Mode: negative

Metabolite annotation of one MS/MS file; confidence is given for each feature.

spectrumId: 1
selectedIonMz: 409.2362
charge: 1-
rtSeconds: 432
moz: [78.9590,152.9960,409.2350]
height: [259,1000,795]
ann: ["O3P-","C3H6O5P-","precursor"]
Annotation: The ion is C19H38O7P-. Class: Glycerophospholipids. Possibly formed in the source.

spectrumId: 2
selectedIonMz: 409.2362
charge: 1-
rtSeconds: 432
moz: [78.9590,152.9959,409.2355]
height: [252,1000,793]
ann: ["O3P-","C3H6O5P-","precursor"]
Annotation: The ion is C19H38O7P-. Class: Glycerophospholipids. Possibly formed in the source.

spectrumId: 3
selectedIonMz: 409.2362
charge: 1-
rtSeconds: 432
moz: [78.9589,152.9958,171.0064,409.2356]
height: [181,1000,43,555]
ann: ["O3P-","C3H6O5P-","C3H8O6P-","precursor"]
Annotation: The ion is C19H38O7P-. Possibly formed in the source.

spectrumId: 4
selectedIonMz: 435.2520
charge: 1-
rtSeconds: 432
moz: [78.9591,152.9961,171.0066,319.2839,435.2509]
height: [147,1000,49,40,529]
ann: ["O3P-","C3H6O5P-","C3H8O6P-",null,"precursor"]
Annotation: Ion C21H40O7P-, likely [M-H]- of C21H41O7P; structure open. Class: Glycerophospholipids.

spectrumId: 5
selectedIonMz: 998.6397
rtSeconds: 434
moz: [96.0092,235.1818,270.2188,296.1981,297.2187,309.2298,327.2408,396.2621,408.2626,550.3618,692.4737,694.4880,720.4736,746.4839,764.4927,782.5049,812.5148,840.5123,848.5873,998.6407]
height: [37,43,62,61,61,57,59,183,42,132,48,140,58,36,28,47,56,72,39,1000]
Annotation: Unknown.

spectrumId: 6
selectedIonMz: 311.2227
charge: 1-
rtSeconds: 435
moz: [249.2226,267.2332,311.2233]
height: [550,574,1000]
ann: ["C17H29O- loss of CH2O3","C17H31O2- loss of CO2","precursor"]
Annotation: Ion C18H31O4-, likely [M-H]- of C18H32O4; structure open.

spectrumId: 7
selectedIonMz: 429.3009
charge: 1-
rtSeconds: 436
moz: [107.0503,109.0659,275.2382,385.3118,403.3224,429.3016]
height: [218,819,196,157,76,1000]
ann: ["C7H7O-","C7H9O-","C19H31O-","C26H41O2- loss of CO2",null,"precursor"]
Annotation: The ion is C27H41O4-.

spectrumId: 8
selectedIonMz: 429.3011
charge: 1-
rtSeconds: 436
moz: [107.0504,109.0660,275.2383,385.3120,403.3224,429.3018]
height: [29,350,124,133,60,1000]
ann: ["C7H7O-","C7H9O-","C19H31O-","C26H41O2- loss of CO2",null,"precursor"]
Annotation: The ion is C27H41O4-.
